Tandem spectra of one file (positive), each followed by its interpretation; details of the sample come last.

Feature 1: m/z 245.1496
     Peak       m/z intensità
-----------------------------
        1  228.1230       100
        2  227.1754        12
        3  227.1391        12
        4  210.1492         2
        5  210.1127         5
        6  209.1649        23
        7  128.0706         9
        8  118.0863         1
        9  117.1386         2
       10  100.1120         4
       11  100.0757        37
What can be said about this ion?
The ion is C11H21N2O4+. Estimated probability 0.92. It comes off at 5.4 min.
Annotated peaks: 228.1230 = C11H18NO4+ loss of NH3; 227.1391 = C11H19N2O3+ loss of H2O; 210.1127 = C11H16NO3+ loss of H2O + NH3; 128.0706 = C6H10NO2+ loss of C5H11NO2; 100.0757 = C5H10NO+ loss of C6H11NO3

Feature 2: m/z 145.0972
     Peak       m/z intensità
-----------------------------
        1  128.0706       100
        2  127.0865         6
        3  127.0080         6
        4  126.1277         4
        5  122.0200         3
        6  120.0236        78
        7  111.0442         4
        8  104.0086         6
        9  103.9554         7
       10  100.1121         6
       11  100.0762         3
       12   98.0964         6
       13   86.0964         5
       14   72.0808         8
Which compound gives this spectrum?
Likely formula C6H12N2O2 ([M+H]+, ion C6H13N2O2+). Estimated probability 0.92. It comes off at 6.4 min.
Possible structures for C6H12N2O2 [M+H]+ (probability): 38% Adipamide, NC(=O)CCCCC(N)=O; 62% other
Annotated peaks: 128.0706 = C6H10NO2+ loss of NH3; 127.0865 = C6H11N2O+ loss of H2O; 86.0964 = C5H12N+ loss of CHNO2; 72.0808 = C4H10N+ loss of C2H3NO2

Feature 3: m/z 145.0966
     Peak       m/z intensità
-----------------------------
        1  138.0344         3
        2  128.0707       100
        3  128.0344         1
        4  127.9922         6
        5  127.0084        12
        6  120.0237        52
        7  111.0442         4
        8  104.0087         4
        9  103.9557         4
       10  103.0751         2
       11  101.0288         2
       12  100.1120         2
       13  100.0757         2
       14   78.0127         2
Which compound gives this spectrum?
Likely formula C6H12N2O2 ([M+H]+, ion C6H13N2O2+). Estimated probability 0.92. It comes off at 7.0 min.
Possible structures for C6H12N2O2 [M+H]+ (probability): 38% Adipamide, NC(=O)CCCCC(N)=O; 62% other
Annotated peaks: 128.0707 = C6H10NO2+ loss of NH3

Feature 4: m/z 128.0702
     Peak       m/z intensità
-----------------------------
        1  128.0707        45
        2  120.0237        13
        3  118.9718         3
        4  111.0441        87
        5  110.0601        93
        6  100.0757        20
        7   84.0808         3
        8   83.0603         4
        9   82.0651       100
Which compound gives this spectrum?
The ion is C6H10NO2+. Estimated probability 1.00. It comes off at 7.1 min.
Annotated peaks: 128.0707 = C6H10NO2+ (precursor); 111.0441 = C6H7O2+ loss of NH3; 110.0601 = C6H8NO+ loss of H2O; 100.0757 = C5H10NO+ loss of CO; 82.0651 = C5H8N+ loss of CH2O2

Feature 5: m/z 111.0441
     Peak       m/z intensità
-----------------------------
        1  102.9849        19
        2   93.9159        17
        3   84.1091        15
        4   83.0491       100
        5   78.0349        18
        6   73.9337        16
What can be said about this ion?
Likely formula C6H6O2 ([M+H]+, ion C6H7O2+). Estimated probability 0.95. It comes off at 7.1 min.
Possible structures for C6H6O2 [M+H]+ (probability): 15% 5-Methylfurfural, Cc1ccc(C=O)o1; 85% other
Annotated peaks: 83.0491 = C5H7O+ loss of CO

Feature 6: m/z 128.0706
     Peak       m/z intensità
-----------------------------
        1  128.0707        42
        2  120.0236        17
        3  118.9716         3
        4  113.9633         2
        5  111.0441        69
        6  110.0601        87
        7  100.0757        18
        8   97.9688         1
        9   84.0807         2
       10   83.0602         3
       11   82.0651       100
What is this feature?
The ion is C6H10NO2+. Estimated probability 1.00. It comes off at 7.6 min.
Annotated peaks: 128.0707 = C6H10NO2+ (precursor); 111.0441 = C6H7O2+ loss of NH3; 110.0601 = C6H8NO+ loss of H2O; 100.0757 = C5H10NO+ loss of CO; 82.0651 = C5H8N+ loss of CH2O2

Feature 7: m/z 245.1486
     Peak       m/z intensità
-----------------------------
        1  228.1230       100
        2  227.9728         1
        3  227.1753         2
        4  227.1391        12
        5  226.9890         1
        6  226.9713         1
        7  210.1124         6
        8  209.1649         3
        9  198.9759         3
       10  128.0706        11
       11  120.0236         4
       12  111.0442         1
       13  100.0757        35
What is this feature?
The ion is C11H21N2O4+. Estimated probability 0.92. It comes off at 9.4 min.
Annotated peaks: 228.1230 = C11H18NO4+ loss of NH3; 227.1391 = C11H19N2O3+ loss of H2O; 210.1124 = C11H16NO3+ loss of H2O + NH3; 128.0706 = C6H10NO2+ loss of C5H11NO2; 100.0757 = C5H10NO+ loss of C6H11NO3

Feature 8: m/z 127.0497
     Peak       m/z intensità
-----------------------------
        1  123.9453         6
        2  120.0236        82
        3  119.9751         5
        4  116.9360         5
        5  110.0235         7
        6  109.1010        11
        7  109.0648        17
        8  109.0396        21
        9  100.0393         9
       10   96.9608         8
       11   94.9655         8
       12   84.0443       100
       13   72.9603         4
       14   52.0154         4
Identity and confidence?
Likely formula C5H6N2O2 ([M+H]+, ion C5H7N2O2+). Estimated probability 0.97. It comes off at 9.4 min.
Possible structures for C5H6N2O2 [M+H]+ (probability): 21% Thymine, Cc1cnc(O)nc1O; 9% 6-methyl-1H-pyrimidine-2,4-dione, Cc1cc(=O)[nH]c(=O)[nH]1; 70% other
Annotated peaks: 110.0235 = C5H4NO2+ loss of NH3; 109.0396 = C5H5N2O+ loss of H2O; 100.0393 = C4H6NO2+ loss of HCN; 84.0443 = C4H6NO+ loss of HNCO

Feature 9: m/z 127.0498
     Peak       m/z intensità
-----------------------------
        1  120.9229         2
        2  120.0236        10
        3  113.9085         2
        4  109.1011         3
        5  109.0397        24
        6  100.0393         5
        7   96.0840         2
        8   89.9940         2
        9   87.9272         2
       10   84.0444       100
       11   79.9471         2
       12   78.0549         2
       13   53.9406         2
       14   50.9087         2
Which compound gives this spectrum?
Likely formula C5H6N2O2 ([M+H]+, ion C5H7N2O2+). Estimated probability 0.98. It comes off at 9.9 min.
Possible structures for C5H6N2O2 [M+H]+ (probability): 10% Thymine, Cc1cnc(O)nc1O; 6% 6-methyl-1H-pyrimidine-2,4-dione, Cc1cc(=O)[nH]c(=O)[nH]1; 4% 8-oxa-2,4-diazabicyclo[5.1.0]oct-5-en-3-one, O=C1NC=CC2OC2N1; 80% other
Annotated peaks: 109.0397 = C5H5N2O+ loss of H2O; 100.0393 = C4H6NO2+ loss of HCN; 84.0444 = C4H6NO+ loss of HNCO

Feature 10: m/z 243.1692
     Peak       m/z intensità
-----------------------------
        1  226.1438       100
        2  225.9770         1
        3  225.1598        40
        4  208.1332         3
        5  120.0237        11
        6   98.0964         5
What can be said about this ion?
Likely formula C12H22N2O3 ([M+H]+, ion C12H23N2O3+). Estimated probability 0.86. It comes off at 13.7 min.
Possible structures for C12H22N2O3 [M+H]+ (probability): 14% NCCCCCCNC(=O)CC=CCC(=O)O (in silico); 86% other
Annotated peaks: 226.1438 = C12H20NO3+ loss of NH3; 225.1598 = C12H21N2O2+ loss of H2O; 98.0964 = C6H12N+ loss of C6H11NO3

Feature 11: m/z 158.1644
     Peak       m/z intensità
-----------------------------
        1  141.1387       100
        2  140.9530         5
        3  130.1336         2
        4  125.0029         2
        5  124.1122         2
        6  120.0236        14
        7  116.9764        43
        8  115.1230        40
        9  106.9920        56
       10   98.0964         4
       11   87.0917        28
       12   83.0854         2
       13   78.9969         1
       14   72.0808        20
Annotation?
Likely formula C8H19N3 ([M+H]+, ion C8H20N3+). Estimated probability 0.94. It comes off at 13.8 min.
Possible structures for C8H19N3 [M+H]+ (probability): 9% 1,4,7-Triazacycloundecane, C1CCNCCNCCNC1; 5% N=CCCCNCCCCN (in silico); 86% other
Annotated peaks: 141.1387 = C8H17N2+ loss of NH3; 115.1230 = C6H15N2+ loss of C2H5N; 98.0964 = C6H12N+ loss of C2H8N2; 87.0917 = C4H11N2+ loss of C4H9N; 72.0808 = C4H10N+ loss of C4H10N2

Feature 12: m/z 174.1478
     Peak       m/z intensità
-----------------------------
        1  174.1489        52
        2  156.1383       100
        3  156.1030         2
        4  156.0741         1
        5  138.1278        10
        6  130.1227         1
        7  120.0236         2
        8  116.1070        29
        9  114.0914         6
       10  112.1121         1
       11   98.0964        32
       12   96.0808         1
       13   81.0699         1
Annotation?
Likely formula C9H19NO2 ([M+H]+, ion C9H20NO2+). Estimated probability 0.98. It comes off at 14.2 min.
Annotated peaks: 174.1489 = C9H20NO2+ (precursor); 156.1383 = C9H18NO+ loss of H2O; 138.1278 = C9H16N+ loss of 2 H2O; 116.1070 = C6H14NO+ loss of C3H6O; 114.0914 = C6H12NO+ loss of C3H8O; 98.0964 = C6H12N+ loss of C3H8O2

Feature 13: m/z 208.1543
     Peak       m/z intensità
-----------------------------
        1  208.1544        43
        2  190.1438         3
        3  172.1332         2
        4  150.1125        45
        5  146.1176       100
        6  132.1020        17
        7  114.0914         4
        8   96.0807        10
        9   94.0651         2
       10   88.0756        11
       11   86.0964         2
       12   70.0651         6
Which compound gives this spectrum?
The ion is C9H22NO4+. Estimated probability 0.99. It comes off at 14.4 min.
Annotated peaks: 208.1544 = C9H22NO4+ (precursor); 150.1125 = C6H16NO3+ loss of C3H6O; 146.1176 = C7H16NO2+ loss of C2H6O2; 132.1020 = C6H14NO2+ loss of C3H8O2; 114.0914 = C6H12NO+ loss of C3H10O3; 96.0807 = C6H10N+ loss of C3H12O4; 88.0756 = C4H10NO+ loss of C5H12O3; 70.0651 = C4H8N+ loss of C5H14O4

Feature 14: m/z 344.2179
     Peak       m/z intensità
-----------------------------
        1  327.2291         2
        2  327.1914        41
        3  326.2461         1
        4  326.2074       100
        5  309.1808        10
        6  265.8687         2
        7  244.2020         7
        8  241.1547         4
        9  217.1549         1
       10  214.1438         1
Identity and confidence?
Likely formula C16H29N3O5 ([M+H]+, ion C16H30N3O5+). Estimated probability 0.89. It comes off at 18.6 min.
Annotated peaks: 327.1914 = C16H27N2O5+ loss of NH3; 326.2074 = C16H28N3O4+ loss of H2O; 309.1808 = C16H25N2O4+ loss of H2O + NH3; 244.2020 = C12H26N3O2+ loss of C4H4O3; 241.1547 = C12H21N2O3+ loss of C4H9NO2

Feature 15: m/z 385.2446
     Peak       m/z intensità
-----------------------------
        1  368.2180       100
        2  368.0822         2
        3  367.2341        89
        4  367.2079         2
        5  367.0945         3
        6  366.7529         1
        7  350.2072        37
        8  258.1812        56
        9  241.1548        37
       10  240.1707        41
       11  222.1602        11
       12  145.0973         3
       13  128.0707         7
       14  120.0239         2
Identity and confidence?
Likely formula C18H32N4O5 ([M+H]+, ion C18H33N4O5+). Estimated probability 0.91. It comes off at 19.4 min.
Annotated peaks: 368.2180 = C18H30N3O5+ loss of NH3; 367.2341 = C18H31N4O4+ loss of H2O; 350.2072 = C18H28N3O4+ loss of H2O + NH3; 258.1812 = C12H24N3O3+ loss of C6H9NO2; 241.1548 = C12H21N2O3+ loss of C6H12N2O2; 240.1707 = C12H22N3O2+ loss of C6H11NO3; 222.1602 = C12H20N3O+ loss of C6H13NO4; 128.0707 = C6H10NO2+

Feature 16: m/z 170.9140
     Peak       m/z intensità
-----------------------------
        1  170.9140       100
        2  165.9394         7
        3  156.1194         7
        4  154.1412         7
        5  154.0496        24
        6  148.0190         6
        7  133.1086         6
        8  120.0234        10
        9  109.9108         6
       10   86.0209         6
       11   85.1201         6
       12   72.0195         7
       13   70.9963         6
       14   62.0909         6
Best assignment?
Not annotated. It comes off at 22.9 min.

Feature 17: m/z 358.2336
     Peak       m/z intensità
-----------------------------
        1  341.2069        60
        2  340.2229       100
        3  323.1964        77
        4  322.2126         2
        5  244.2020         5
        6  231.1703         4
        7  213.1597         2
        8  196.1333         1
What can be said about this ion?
Likely formula C17H31N3O5 ([M+H]+, ion C17H32N3O5+). Estimated probability 0.87. It comes off at 24.9 min.
Annotated peaks: 341.2069 = C17H29N2O5+ loss of NH3; 340.2229 = C17H30N3O4+ loss of H2O; 323.1964 = C17H27N2O4+ loss of H2O + NH3; 244.2020 = C12H26N3O2+ loss of C5H6O3; 231.1703 = C11H23N2O3+ loss of C6H9NO2

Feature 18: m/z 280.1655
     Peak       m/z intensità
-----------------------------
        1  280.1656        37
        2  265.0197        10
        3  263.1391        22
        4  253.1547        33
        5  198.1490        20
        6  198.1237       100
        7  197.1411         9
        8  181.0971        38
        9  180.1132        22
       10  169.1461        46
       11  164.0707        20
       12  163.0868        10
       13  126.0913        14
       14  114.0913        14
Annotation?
The ion is C14H22N3O3+. Estimated probability 0.99. It comes off at 29.2 min.
Annotated peaks: 280.1656 = C14H22N3O3+ (precursor); 263.1391 = C14H19N2O3+ loss of NH3; 253.1547 = C13H21N2O3+ loss of HCN; 198.1490 = C11H20NO2+ loss of C3H2N2O; 198.1237 = C9H16N3O2+ loss of C5H6O; 181.0971 = C9H13N2O2+ loss of C5H9NO; 180.1132 = C9H14N3O+ loss of C5H8O2; 164.0707 = C9H10NO2+ loss of C5H12N2O; 163.0868 = C9H11N2O+ loss of C5H11NO2; 126.0913 = C7H12NO+ loss of C7H10N2O2; 114.0913 = C6H12NO+ loss of C8H10N2O2

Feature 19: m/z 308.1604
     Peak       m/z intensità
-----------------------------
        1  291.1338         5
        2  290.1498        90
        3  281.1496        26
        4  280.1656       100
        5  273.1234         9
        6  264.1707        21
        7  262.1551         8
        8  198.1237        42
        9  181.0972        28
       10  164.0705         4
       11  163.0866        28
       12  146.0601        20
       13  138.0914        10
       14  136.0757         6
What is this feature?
The ion is C15H22N3O4+. Estimated probability 0.99. It comes off at 29.2 min.
Annotated peaks: 291.1338 = C15H19N2O4+ loss of NH3; 290.1498 = C15H20N3O3+ loss of H2O; 281.1496 = C14H21N2O4+ loss of HCN; 280.1656 = C14H22N3O3+ loss of CO; 273.1234 = C15H17N2O3+ loss of H2O + NH3; 264.1707 = C14H22N3O2+ loss of CO2; 262.1551 = C14H20N3O2+ loss of CH2O2; 198.1237 = C9H16N3O2+ loss of C6H6O2; 181.0972 = C9H13N2O2+ loss of C6H9NO2; 164.0705 = C9H10NO2+ loss of C6H12N2O2; 163.0866 = C9H11N2O+ loss of C6H11NO3; 146.0601 = C9H8NO+ loss of C6H14N2O3; 138.0914 = C8H12NO+ loss of C7H10N2O3; 136.0757 = C8H10NO+ loss of C7H12N2O3

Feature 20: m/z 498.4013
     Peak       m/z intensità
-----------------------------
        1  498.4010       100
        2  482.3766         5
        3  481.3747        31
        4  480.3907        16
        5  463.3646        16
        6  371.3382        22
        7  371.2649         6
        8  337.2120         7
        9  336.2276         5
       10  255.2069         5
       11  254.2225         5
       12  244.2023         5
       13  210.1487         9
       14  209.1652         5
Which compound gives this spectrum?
Likely formula C26H51N5O4 ([M+H]+, ion C26H52N5O4+). Estimated probability 0.96. It comes off at 30.0 min.
Annotated peaks: 498.4010 = C26H52N5O4+ (precursor); 481.3747 = C26H49N4O4+ loss of NH3; 480.3907 = C26H50N5O3+ loss of H2O; 463.3646 = C26H47N4O3+ loss of H2O + NH3; 371.3382 = C20H43N4O2+ loss of C6H9NO2; 371.2649 = C18H35N4O4+ loss of C8H17N; 336.2276 = C20H32O4+•; 255.2069 = C14H27N2O2+; 254.2225 = C14H28N3O+; 244.2023 = C12H26N3O2+; 210.1487 = C12H20NO2+; 209.1652 = C12H21N2O+

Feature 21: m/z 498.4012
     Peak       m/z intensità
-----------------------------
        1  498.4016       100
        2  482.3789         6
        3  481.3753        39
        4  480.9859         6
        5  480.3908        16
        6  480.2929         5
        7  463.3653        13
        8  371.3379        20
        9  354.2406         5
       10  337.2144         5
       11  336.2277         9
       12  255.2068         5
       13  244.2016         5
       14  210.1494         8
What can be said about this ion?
Likely formula C26H51N5O4 ([M+H]+, ion C26H52N5O4+). Estimated probability 0.96. It comes off at 30.5 min.
Annotated peaks: 498.4016 = C26H52N5O4+ (precursor); 481.3753 = C26H49N4O4+ loss of NH3; 480.3908 = C26H50N5O3+ loss of H2O; 463.3653 = C26H47N4O3+ loss of H2O + NH3; 371.3379 = C20H43N4O2+ loss of C6H9NO2; 354.2406 = C18H32N3O4+ loss of C8H20N2; 336.2277 = C20H32O4+•; 255.2068 = C14H27N2O2+; 244.2016 = C12H26N3O2+; 210.1494 = C12H20NO2+

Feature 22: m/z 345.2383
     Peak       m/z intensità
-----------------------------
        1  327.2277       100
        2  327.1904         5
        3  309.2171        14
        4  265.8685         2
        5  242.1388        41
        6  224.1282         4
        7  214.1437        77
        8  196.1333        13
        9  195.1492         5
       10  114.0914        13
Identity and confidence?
Likely formula C17H32N2O5 ([M+H]+, ion C17H33N2O5+). Estimated probability 0.92. It comes off at 31.2 min.
Annotated peaks: 327.2277 = C17H31N2O4+ loss of H2O; 309.2171 = C17H29N2O3+ loss of 2 H2O; 242.1388 = C12H20NO4+ loss of C5H13NO; 214.1437 = C11H20NO3+ loss of C6H13NO2; 196.1333 = C11H18NO2+ loss of C6H15NO3; 195.1492 = C11H19N2O+ loss of C6H14O4; 114.0914 = C6H12NO+

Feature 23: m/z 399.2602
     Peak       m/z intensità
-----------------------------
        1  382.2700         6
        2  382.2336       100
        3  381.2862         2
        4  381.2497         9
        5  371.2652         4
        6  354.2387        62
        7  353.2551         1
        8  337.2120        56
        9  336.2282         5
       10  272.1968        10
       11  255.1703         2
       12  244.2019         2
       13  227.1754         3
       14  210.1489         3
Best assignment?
Likely formula C19H34N4O5 ([M+H]+, ion C19H35N4O5+). Likely class: Carboxylic acids and derivatives. Estimated probability 0.91. It comes off at 31.4 min.
Annotated peaks: 382.2336 = C19H32N3O5+ loss of NH3; 381.2497 = C19H33N4O4+ loss of H2O; 354.2387 = C18H32N3O4+ loss of CH3NO; 337.2120 = C18H29N2O4+ loss of CH6N2O; 336.2282 = C18H30N3O3+ loss of CH5NO2; 272.1968 = C13H26N3O3+ loss of C6H9NO2

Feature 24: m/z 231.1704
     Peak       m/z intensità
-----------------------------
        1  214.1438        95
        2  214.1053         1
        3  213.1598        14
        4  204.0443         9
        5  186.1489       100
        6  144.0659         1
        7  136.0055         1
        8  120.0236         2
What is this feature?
The ion is C11H23N2O3+. Estimated probability 0.97. It comes off at 31.5 min.
Annotated peaks: 214.1438 = C11H20NO3+ loss of NH3; 213.1598 = C11H21N2O2+ loss of H2O; 186.1489 = C10H20NO2+ loss of CH3NO

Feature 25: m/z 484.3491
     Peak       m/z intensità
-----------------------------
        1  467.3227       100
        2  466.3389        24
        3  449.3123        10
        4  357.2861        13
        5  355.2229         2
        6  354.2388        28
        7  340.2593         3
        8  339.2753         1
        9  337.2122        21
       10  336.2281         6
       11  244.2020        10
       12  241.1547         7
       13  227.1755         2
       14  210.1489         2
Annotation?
Likely formula C24H45N5O5 ([M+H]+, ion C24H46N5O5+). Estimated probability 0.99. It comes off at 31.7 min.
Annotated peaks: 467.3227 = C24H43N4O5+ loss of NH3; 466.3389 = C24H44N5O4+ loss of H2O; 449.3123 = C24H41N4O4+ loss of H2O + NH3; 357.2861 = C18H37N4O3+ loss of C6H9NO2; 354.2388 = C18H32N3O4+ loss of C6H14N2O; 337.2122 = C18H29N2O4+ loss of C6H17N3O; 336.2281 = C18H30N3O3+ loss of C6H16N2O2; 244.2020 = C12H26N3O2+; 241.1547 = C12H21N2O3+

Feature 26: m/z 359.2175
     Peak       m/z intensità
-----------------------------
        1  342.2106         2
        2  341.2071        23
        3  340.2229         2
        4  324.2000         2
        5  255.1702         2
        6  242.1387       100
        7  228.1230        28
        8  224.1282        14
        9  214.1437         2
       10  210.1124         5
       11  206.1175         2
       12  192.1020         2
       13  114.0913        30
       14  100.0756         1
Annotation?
Formula C17H30N2O6 ([M+H]+), rings plus double bonds: 4. No structure assigned. It comes off at 31.7 min.
Annotated peaks: 341.2071 = C17H29N2O5+ loss of H2O; 242.1387 = C12H20NO4+ loss of C5H11NO2; 228.1230 = C11H18NO4+ loss of C6H13NO2; 224.1282 = C12H18NO3+ loss of C5H13NO3; 210.1124 = C11H16NO3+ loss of C6H15NO3; 114.0913 = C6H12NO+

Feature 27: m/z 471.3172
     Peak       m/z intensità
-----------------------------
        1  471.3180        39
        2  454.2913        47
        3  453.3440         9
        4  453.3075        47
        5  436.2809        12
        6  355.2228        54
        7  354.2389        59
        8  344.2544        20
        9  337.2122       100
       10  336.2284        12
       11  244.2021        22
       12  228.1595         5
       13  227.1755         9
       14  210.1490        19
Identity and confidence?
Likely formula C23H42N4O6 ([M+H]+, ion C23H43N4O6+). Likely class: Carboxylic acids and derivatives. Estimated probability 0.97. It comes off at 33.2 min.
Annotated peaks: 471.3180 = C23H43N4O6+ (precursor); 454.2913 = C23H40N3O6+ loss of NH3; 453.3075 = C23H41N4O5+ loss of H2O; 436.2809 = C23H38N3O5+ loss of H2O + NH3; 355.2228 = C18H31N2O5+ loss of C5H12N2O; 354.2389 = C18H32N3O4+ loss of C5H11NO2; 344.2544 = C17H34N3O4+ loss of C6H9NO2; 337.2122 = C18H29N2O4+ loss of C5H14N2O2; 336.2284 = C18H30N3O3+ loss of C5H13NO3; 244.2021 = C12H26N3O2+; 228.1595 = C12H22NO3+; 227.1755 = C12H23N2O2+; 210.1490 = C12H20NO2+

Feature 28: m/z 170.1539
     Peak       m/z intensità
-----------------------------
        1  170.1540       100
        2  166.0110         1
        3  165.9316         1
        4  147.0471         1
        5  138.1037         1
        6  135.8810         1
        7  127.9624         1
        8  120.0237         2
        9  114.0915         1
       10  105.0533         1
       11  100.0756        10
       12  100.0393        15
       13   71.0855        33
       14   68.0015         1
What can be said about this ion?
The ion is C10H20NO+. Possibly formed in the source. Estimated probability 0.96. It comes off at 35.8 min.
Annotated peaks: 170.1540 = C10H20NO+ (precursor); 100.0756 = C5H10NO+ loss of C5H10; 71.0855 = C5H11+ loss of C5H9NO

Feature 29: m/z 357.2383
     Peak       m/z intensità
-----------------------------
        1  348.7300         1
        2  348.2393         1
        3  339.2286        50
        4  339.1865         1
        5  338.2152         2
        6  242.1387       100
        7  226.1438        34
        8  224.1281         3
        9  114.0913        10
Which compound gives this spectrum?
Likely formula C18H32N2O5 ([M+H]+, ion C18H33N2O5+). Estimated probability 0.94. It comes off at 36.0 min.
Annotated peaks: 339.2286 = C18H31N2O4+ loss of H2O; 242.1387 = C12H20NO4+ loss of C6H13NO; 226.1438 = C12H20NO3+ loss of C6H13NO2; 114.0913 = C6H12NO+

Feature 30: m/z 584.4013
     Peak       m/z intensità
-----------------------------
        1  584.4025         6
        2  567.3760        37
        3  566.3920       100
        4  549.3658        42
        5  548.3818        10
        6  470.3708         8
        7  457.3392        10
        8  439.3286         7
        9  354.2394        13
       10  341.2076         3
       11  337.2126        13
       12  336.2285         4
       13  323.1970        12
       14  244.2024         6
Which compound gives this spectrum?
Likely formula C29H53N5O7 ([M+H]+, ion C29H54N5O7+). Likely class: Fatty Acyls. Estimated probability 0.97. It comes off at 37.7 min.
Annotated peaks: 584.4025 = C29H54N5O7+ (precursor); 567.3760 = C29H51N4O7+ loss of NH3; 566.3920 = C29H52N5O6+ loss of H2O; 549.3658 = C29H49N4O6+ loss of H2O + NH3; 548.3818 = C29H50N5O5+ loss of 2 H2O; 470.3708 = C24H48N5O4+ loss of C5H6O3; 457.3392 = C23H45N4O5+ loss of C6H9NO2; 439.3286 = C23H43N4O4+ loss of C6H11NO3; 354.2394 = C18H32N3O4+; 337.2126 = C18H29N2O4+; 323.1970 = C17H27N2O4+; 244.2024 = C12H26N3O2+

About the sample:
Source given for the study: environmental samples
Mass spectrometer: LTQ Orbitrap Velos Pro
Health: hydraulic fracturing unimpacted
Setting: East Elk stream
Microcosm type: abiotic
Material: stream water
Treatment: DBNPA biocide
Time: day 21
Study: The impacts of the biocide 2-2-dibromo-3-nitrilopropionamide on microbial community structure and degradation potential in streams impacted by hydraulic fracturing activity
Keywords: DBNPA, small molecule, bromine, stream water, fracking, metabolite
MassIVE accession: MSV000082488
